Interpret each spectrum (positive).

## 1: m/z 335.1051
Major (over 50%):
335.106 [C16H19N2O4S+ precursor]
Moderate (15 to 50%):
217.064 [C8H13N2O3S+], 160.043 [C6H10NO2S+]
Minor (up to 15%):
289.100 [C15H17N2O2S+ (loss of CH2O2)], 220.043 [C11H10NO2S+], 189.069, 176.070 [C10H10NO2+], 128.053 [C6H10NS+], 114.037 [C5H8NS+], 91.054 [C7H7+]
Annotation: [M+H]+ of C16H18N2O4S. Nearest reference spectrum Penicillin G, CC1(C)SC2C(N=C(O)Cc3ccccc3)C(=O)N2C1C(=O)O; the fit is partial, so an isomer is as likely. (Organic acids and derivatives / Carboxylic acids and derivatives). tR 167 s.

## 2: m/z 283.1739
Major (over 50%):
133.086 [C6H13O3+]
Moderate (15 to 50%):
283.174 [C12H27O7+ precursor], 177.112 [C8H17O4+]
Minor (up to 15%):
266.255, 248.245, 239.148 [C10H23O6+ (loss of C2H4O)], 227.048, 195.123 [C8H19O5+ (loss of C4H8O2)], 151.096
Annotation: Best structure, with high confidence: Hexaethylene glycol, OCCOCCOCCOCCOCCOCCO (C12H26O7, [M+H]+). Likely class: Organooxygen compounds. tR 190 s.
Possible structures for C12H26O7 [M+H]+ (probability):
- Hexaethylene glycol, OCCOCCOCCOCCOCCOCCO 96%
- other 4%

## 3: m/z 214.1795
Major (over 50%):
197.153 [C12H21O2+ (loss of NH3)]
Moderate (15 to 50%):
214.180 [C12H24NO2+ precursor], 161.132 [C12H17+ (loss of 2 H2O + NH3)], 151.148 [C11H19+ (loss of CH5NO2)], 95.085 [C7H11+]
Minor (up to 15%):
196.169 [C12H22NO+ (loss of H2O)], 179.143 [C12H19O+ (loss of H2O + NH3)], 169.158 [C11H21O+ (loss of CH3NO)], 121.101 [C9H13+ (loss of C3H11NO2)], 109.101 [C8H13+]
Annotation: Composition C12H24NO2+; not identified further. tR 339 s.

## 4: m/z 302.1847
Major (over 50%):
302.186 [C17H24N3O2+ precursor], 275.175 [C16H23N2O2+ (loss of HCN)]
Minor (up to 15%):
260.152, 228.113, 219.113, 218.129 [C12H16N3O+ (loss of C5H8O)]
Annotation: Likely formula C17H23N3O2 ([M+H]+, ion C17H24N3O2+). tR 450 s.

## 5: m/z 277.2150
Major (over 50%):
277.214 [C18H29O2+ precursor]
Minor (up to 15%):
260.209, 259.205 [C18H27O+ (loss of H2O)], 207.137 [C13H19O2+ (loss of C5H10)], 165.127 [C11H17O+], 149.132 [C11H17+], 149.060 [C9H9O2+], 147.117 [C11H15+], 135.116 [C10H15+], 109.101 [C8H13+]
Annotation: Composition C18H29O2+; not identified further. tR 478 s.

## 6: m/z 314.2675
Major (over 50%):
279.231 [C18H31O2+ (loss of H2O + NH3)], 261.221 [C18H29O+ (loss of 2 H2O + NH3)]
Moderate (15 to 50%):
296.258 [C18H34NO2+ (loss of H2O)], 278.248 [C18H32NO+ (loss of 2 H2O)], 243.211 [C18H27+ (loss of H9NO3)]
Minor (up to 15%):
312.190, 233.225 [C17H29+ (loss of CH7NO3)], 123.117 [C9H15+], 121.101 [C9H13+], 109.101 [C8H13+]
Annotation: Composition C18H36NO3+; not identified further. tR 569 s.

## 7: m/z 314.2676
Major (over 50%):
279.232 [C18H31O2+ (loss of H2O + NH3)], 261.221 [C18H29O+ (loss of 2 H2O + NH3)]
Moderate (15 to 50%):
296.258 [C18H34NO2+ (loss of H2O)], 278.246 [C18H32NO+ (loss of 2 H2O)], 243.210 [C18H27+ (loss of H9NO3)], 155.143 [C10H19O+]
Minor (up to 15%):
233.227 [C17H29+ (loss of CH7NO3)], 181.158 [C12H21O+], 121.101 [C9H13+], 95.085 [C7H11+]
Annotation: Composition C18H36NO3+; not identified further. tR 636 s.

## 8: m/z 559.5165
Major (over 50%):
542.492 [C36H64NO2+ (loss of NH3)], 525.466, 524.482 [C36H62NO+ (loss of H2O + NH3)], 430.404 [C29H52NO+], 416.388 [C28H50NO+]
Moderate (15 to 50%):
559.519 [C36H67N2O2+ precursor], 507.455
Minor (up to 15%):
444.420 [C30H54NO+], 413.377 [C29H49O+], 402.372 [C27H48NO+]
Annotation: Best ion formula, uncertain: C36H67N2O2+. tR 832 s.

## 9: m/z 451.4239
Major (over 50%):
226.216 [C14H28NO+]
Moderate (15 to 50%):
209.190 [C14H25O+], 191.179 [C14H23+]
Minor (up to 15%):
393.268, 349.946, 322.866, 148.855, 121.101 [C9H13+], 111.117 [C8H15+]
Annotation: Composition C28H55N2O2+; not identified further. tR 866 s.

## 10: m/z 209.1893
Major (over 50%):
209.190 [C14H25O+ precursor]
Moderate (15 to 50%):
191.179 [C14H23+ (loss of H2O)]
Minor (up to 15%):
135.117 [C10H15+ (loss of C4H10O)], 121.101 [C9H13+ (loss of C5H12O)], 111.117 [C8H15+ (loss of C6H10O)], 111.080 [C7H11O+ (loss of C7H14)], 109.101 [C8H13+], 97.101 [C7H13+], 97.064 [C6H9O+], 95.085 [C7H11+]
Annotation: Composition C14H25O+; not identified further. Co-elutes with scan 9, which gives this ion as a fragment: possibly formed in the source. tR 867 s.

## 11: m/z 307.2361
Major (over 50%):
290.211 [C18H28NO2+ (loss of NH3)]
Moderate (15 to 50%):
307.240 [C18H31N2O2+ precursor]
Minor (up to 15%):
292.124, 289.233, 272.201 [C18H26NO+ (loss of H2O + NH3)], 262.216 [C17H28NO+ (loss of CH3NO)], 251.047, 229.101, 208.133 [C12H18NO2+ (loss of C6H13N)], 91.054
Annotation: Composition C18H31N2O2+; not identified further. tR 916 s.

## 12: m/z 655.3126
Major (over 50%):
599.253 [C31H32FN8O4+ (loss of C4H8)], 543.191 [C27H24FN8O4+]
Moderate (15 to 50%):
655.316 [C35H40FN8O4+ precursor], 369.183, 313.120
Minor (up to 15%):
600.257, 544.193, 487.128 [C23H16FN8O4+], 283.109, 181.026
Annotation: Formula only (level 4): C35H39FN8O4, [M+H]+. tR 952 s.

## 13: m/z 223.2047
Major (over 50%):
223.205 [C15H27O+ precursor]
Moderate (15 to 50%):
205.195 [C15H25+ (loss of H2O)]
Minor (up to 15%):
149.132 [C11H17+ (loss of C4H10O)], 135.117 [C10H15+ (loss of C5H12O)], 123.117 [C9H15+], 121.101 [C9H13+], 111.080 [C7H11O+], 109.101 [C8H13+], 97.101 [C7H13+], 95.085 [C7H11+]
Annotation: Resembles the [M+H-H2O]+ spectrum of FA 14:1 (m/z 209.1900); the precursor differs by +CH2. That gives C15H27O+. Reads as one more CH2 (methylated form or homolog). Treat the relationship as a lead only. tR 1053 s.

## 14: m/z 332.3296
Major (over 50%):
332.331 [C23H42N+ precursor]
Moderate (15 to 50%):
240.268 [C16H34N+ (loss of C7H8)]
Minor (up to 15%):
91.054 [C7H7+]
Annotation: Benzyl-dimethyl-tetradecylammonium, CCCCCCCCCCCCCC[N+](C)(C)Cc1ccccc1 or a close isomer (C23H42N, [M]+). Likely class: Benzene and substituted derivatives. tR 1062 s.
Possible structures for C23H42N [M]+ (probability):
- Benzyl-dimethyl-tetradecylammonium, CCCCCCCCCCCCCC[N+](C)(C)Cc1ccccc1 97%
- other 3%

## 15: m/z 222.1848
Major (over 50%):
222.185 [C14H24NO+ precursor], 205.158 [C14H21O+ (loss of NH3)]
Moderate (15 to 50%):
187.148 [C14H19+ (loss of H2O + NH3)]
Minor (up to 15%):
177.163 [C13H21+ (loss of CH3NO)], 163.148 [C12H19+ (loss of C2H5NO)], 145.101 [C11H13+ (loss of C3H11NO)], 121.101 [C9H13+], 109.101 [C8H13+], 107.085 [C8H11+], 95.085 [C7H11+]
Annotation: Composition C14H24NO+; not identified further. tR 1127 s.

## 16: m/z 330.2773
Major (over 50%):
330.278 [C22H36NO+ precursor], 313.252 [C22H33O+ (loss of NH3)]
Minor (up to 15%):
295.242 [C22H31+ (loss of H2O + NH3)], 215.179 [C16H23+], 201.164 [C15H21+], 175.148 [C13H19+], 173.132 [C13H17+], 161.132 [C12H17+], 159.117 [C12H15+], 147.117 [C11H15+]
Annotation: Composition C22H36NO+; not identified further. tR 1344 s.

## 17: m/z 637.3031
Major (over 50%):
581.242 [C25H41O15+ (loss of C4H8)]
Moderate (15 to 50%):
637.305 [C29H49O15+ precursor], 525.180 [C21H33O15+]
Minor (up to 15%):
469.117, 393.087 [C11H21O15+], 337.024
Annotation: Ion C29H49O15+; neutral C29H48O15, RDBE 6; structure open. tR 1352 s.

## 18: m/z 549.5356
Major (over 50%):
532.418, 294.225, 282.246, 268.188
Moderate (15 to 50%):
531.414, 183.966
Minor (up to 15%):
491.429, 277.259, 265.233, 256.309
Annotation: Not annotated. tR 1442 s.

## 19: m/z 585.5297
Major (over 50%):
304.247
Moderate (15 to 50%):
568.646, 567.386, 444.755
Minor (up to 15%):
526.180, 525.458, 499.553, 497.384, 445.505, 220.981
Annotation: Composition C36H70N2NaO2+; not identified further. This ion alone may not settle the call. tR 1522 s.

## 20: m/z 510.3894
Major (over 50%):
510.389 [C26H57NO6P+ precursor], 104.107 [C5H14NO+]
Moderate (15 to 50%):
184.073 [C5H15NO4P+]
Minor (up to 15%):
241.103, 240.099 [C8H19NO5P+], 181.026 [C5H10O5P+], 125.000 [C2H6O4P+], 105.110
Annotation: Lipid LPC O-18:0 (C26H56NO6P, [M+H]+), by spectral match. Compound class: ether lysophosphatidylcholine. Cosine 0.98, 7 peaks. tR 1547 s.

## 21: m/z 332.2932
Major (over 50%):
332.294 [C22H38NO+ precursor], 315.268 [C22H35O+ (loss of NH3)]
Moderate (15 to 50%):
297.257 [C22H33+ (loss of H2O + NH3)]
Minor (up to 15%):
217.195 [C16H25+], 205.195 [C15H25+], 203.179 [C15H23+], 191.179 [C14H23+], 177.163 [C13H21+], 135.117 [C10H15+], 121.101 [C9H13+]
Annotation: Composition C22H38NO+; not identified further. Likely class: Fatty Acyls. tR 1590 s.

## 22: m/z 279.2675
Major (over 50%):
279.268 [C19H35O+ precursor]
Moderate (15 to 50%):
261.257 [C19H33+ (loss of H2O)], 109.101 [C8H13+], 97.101 [C7H13+], 95.085 [C7H11+]
Minor (up to 15%):
149.132 [C11H17+], 135.117 [C10H15+], 123.117 [C9H15+], 121.101 [C9H13+], 111.117 [C8H15+]
Annotation: Composition C19H35O+; not identified further. Likely class: Fatty Acyls. tR 1620 s.

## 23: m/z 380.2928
Major (over 50%):
380.294 [C26H38NO+ precursor]
Minor (up to 15%):
363.325, 345.315, 324.232 [C22H30NO+ (loss of C4H8)], 320.225, 268.169 [C18H22NO+], 212.107 [C14H14NO+]
Annotation: Likely formula C26H37NO ([M+H]+, ion C26H38NO+). tR 1629 s.
Possible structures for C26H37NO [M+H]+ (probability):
- 2-phenyl-N-(2,4,6-tritert-butylphenyl)acetamide, CC(C)(C)c1cc(C(C)(C)C)c(NC(=O)Cc2ccccc2)c(C(C)(C)C)c1 22%
- Cc1ccc(C(=O)Nc2c(C(C)(C)C)cc(C(C)(C)C)cc2C(C)(C)C)cc1 (in silico) 4%
- other 74%

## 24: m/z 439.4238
Major (over 50%):
439.426 [C27H55N2O2+ precursor], 421.415 [C27H53N2O+ (loss of H2O)]
Moderate (15 to 50%):
422.399 [C27H52NO2+ (loss of NH3)]
Minor (up to 15%):
404.389 [C27H50NO+ (loss of H2O + NH3)], 378.409, 268.300, 183.149, 152.107, 142.123, 124.112
Annotation: Likely formula C27H54N2O2 ([M+H]+, ion C27H55N2O2+). tR 1706 s.

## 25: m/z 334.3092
Major (over 50%):
334.310 [C22H40NO+ precursor]
Moderate (15 to 50%):
317.283 [C22H37O+ (loss of NH3)], 299.273 [C22H35+ (loss of H2O + NH3)], 109.101 [C8H13+], 95.085 [C7H11+]
Minor (up to 15%):
149.133 [C11H17+], 137.132 [C10H17+], 135.117 [C10H15+], 123.117 [C9H15+], 121.101 [C9H13+]
Annotation: Composition C22H40NO+; not identified further. tR 1743 s.

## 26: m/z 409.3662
Major (over 50%):
409.368 [C26H49O3+ precursor], 337.310 [C22H41O2+ (loss of C4H8O)], 319.299 [C22H39O+ (loss of C4H10O2)], 309.315 [C21H41O+], 111.117 [C8H15+], 109.101 [C8H13+], 97.101 [C7H13+]
Moderate (15 to 50%):
301.289, 123.117 [C9H15+], 95.085 [C7H11+]
Annotation: Composition C26H49O3+; not identified further. tR 1784 s.

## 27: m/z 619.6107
Major (over 50%):
310.310 [C20H40NO+]
Moderate (15 to 50%):
293.284 [C20H37O+], 275.273 [C20H35+], 184.073
Minor (up to 15%):
149.132 [C11H17+], 135.117 [C10H15+], 114.091 [C6H12NO+], 111.116 [C8H15+], 97.101 [C7H13+], 95.085 [C7H11+]
Annotation: Composition C40H79N2O2+; not identified further. tR 1804 s.

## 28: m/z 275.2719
Major (over 50%):
275.273 [C20H35+ precursor]
Moderate (15 to 50%):
163.148 [C12H19+], 149.132 [C11H17+], 135.117 [C10H15+], 121.101 [C9H13+]
Minor (up to 15%):
191.179 [C14H23+ (loss of C6H12)], 177.164 [C13H21+ (loss of C7H14)], 109.101 [C8H13+], 107.085 [C8H11+], 95.085 [C7H11+]
Annotation: Composition C20H35+; not identified further. Likely class: Unsaturated hydrocarbons. tR 1816 s.

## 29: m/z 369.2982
Major (over 50%):
369.299 [C22H41O4+ precursor], 315.252 [C18H35O4+ (loss of C4H6)], 297.242 [C18H33O3+ (loss of C4H8O)]
Moderate (15 to 50%):
351.289 [C22H39O3+ (loss of H2O)], 324.325, 279.231 [C18H31O2+ (loss of C4H10O2)], 251.236 [C17H31O+], 233.226 [C17H29+]
Minor (up to 15%):
261.221, 95.085 [C7H11+]
Annotation: Composition C22H41O4+; not identified further. tR 1889 s.
Possible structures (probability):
- 1,6-dioxacyclotetracosane-7,24-dione, O=C1CCCCCCCCCCCCCCCCC(=O)OCCCCO1 as [M+H]+ 25%
- O=C(O)CCCCCCCCCCCCCCCCC(=O)OCCCCO as [M+H-H2O]+ (in silico) 4%
- other 71%

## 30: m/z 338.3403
Major (over 50%):
338.341 [C22H44NO+ precursor]
Moderate (15 to 50%):
282.279 [C18H36NO+ (loss of C4H8)], 256.263 [C16H34NO+ (loss of C6H10)]
Minor (up to 15%):
265.252 [C18H33O+ (loss of C4H11N)], 247.242, 149.132, 128.107, 114.091 [C6H12NO+], 97.101, 95.085
Annotation: Likely formula C22H43NO ([M+H]+, ion C22H44NO+). tR 2031 s.

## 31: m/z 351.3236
Major (over 50%):
137.132 [C10H17+], 123.117 [C9H15+], 109.101 [C8H13+], 95.085 [C7H11+]
Moderate (15 to 50%):
183.138 [C11H19O2+], 151.148 [C11H19+], 141.091 [C8H13O2+], 113.060 [C6H9O2+], 111.116 [C8H15+], 97.101 [C7H13+]
Annotation: Composition C23H43O2+; not identified further. tR 2035 s.

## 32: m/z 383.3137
Major (over 50%):
329.268 [C19H37O4+ (loss of C4H6)], 311.258 [C19H35O3+ (loss of C4H8O)], 293.247 [C19H33O2+ (loss of C4H10O2)], 265.252 [C18H33O+], 247.242 [C18H31+], 149.132 [C11H17+], 135.117 [C10H15+], 121.101 [C9H13+], 109.101 [C8H13+], 95.085 [C7H11+]
Annotation: Composition C23H43O4+; not identified further. tR 2105 s.

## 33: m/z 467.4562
Major (over 50%):
467.456 [C29H59N2O2+ precursor], 449.446 [C29H57N2O+ (loss of H2O)]
Moderate (15 to 50%):
450.430 [C29H56NO2+ (loss of NH3)]
Minor (up to 15%):
432.420, 406.441, 377.304, 296.331, 183.150, 142.122, 124.112
Annotation: Composition C29H59N2O2+; not identified further. tR 2132 s.

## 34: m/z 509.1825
Major (over 50%):
453.159
Moderate (15 to 50%):
223.043 [C9H5F2N4O+]
Minor (up to 15%):
397.106, 297.124, 279.123 [C16H15N4O+], 241.055
Annotation: Precursor ion composition C24H23F2N8O3+; no structure assigned. tR 2217 s.

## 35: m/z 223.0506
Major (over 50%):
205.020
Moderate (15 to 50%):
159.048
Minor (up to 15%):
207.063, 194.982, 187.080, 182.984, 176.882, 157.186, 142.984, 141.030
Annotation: Not annotated. tR 2237 s.

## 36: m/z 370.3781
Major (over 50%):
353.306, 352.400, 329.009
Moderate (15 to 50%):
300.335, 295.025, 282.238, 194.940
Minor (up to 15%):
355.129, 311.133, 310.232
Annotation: Unassigned. tR 2323 s.

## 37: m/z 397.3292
Major (over 50%):
397.331 [C24H45O4+ precursor], 343.284 [C20H39O4+ (loss of C4H6)], 325.273 [C20H37O3+ (loss of C4H8O)]
Moderate (15 to 50%):
379.320 [C24H43O3+ (loss of H2O)], 307.263 [C20H35O2+ (loss of C4H10O2)], 279.268 [C19H35O+]
Minor (up to 15%):
289.252, 261.257 [C19H33+], 109.101 [C8H13+], 95.085 [C7H11+]
Annotation: Composition C24H45O4+; not identified further. tR 2346 s.
Possible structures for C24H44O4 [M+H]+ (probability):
- 1,6-dioxacyclohexacosane-7,26-dione, O=C1CCCCCCCCCCCCCCCCCCC(=O)OCCCCO1 11%
- other 89%

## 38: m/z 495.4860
Major (over 50%):
477.478 [C31H61N2O+ (loss of H2O)]
Moderate (15 to 50%):
495.488 [C31H63N2O2+ precursor], 478.461 [C31H60NO2+ (loss of NH3)]
Minor (up to 15%):
460.451 [C31H58NO+ (loss of H2O + NH3)], 434.472 [C30H60N+ (loss of CH3NO2)], 364.394, 324.362, 183.149, 152.107, 124.112
Annotation: Likely formula C31H62N2O2 ([M+H]+, ion C31H63N2O2+). tR 2660 s.

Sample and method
Organism: Homo sapiens
Instrument: LTQ Orbitrap Velos
Study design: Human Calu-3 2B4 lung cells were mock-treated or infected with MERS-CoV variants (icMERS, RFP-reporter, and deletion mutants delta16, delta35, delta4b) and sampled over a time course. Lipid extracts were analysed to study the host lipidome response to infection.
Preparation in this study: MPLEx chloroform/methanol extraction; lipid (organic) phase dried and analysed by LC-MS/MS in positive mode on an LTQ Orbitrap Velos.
Material: Calu-3 2B4 cells
Treatment: MERS-CoV delta35 mutant infection
Time: 7 hours
Method: lipidomics, positive mode
Dataset: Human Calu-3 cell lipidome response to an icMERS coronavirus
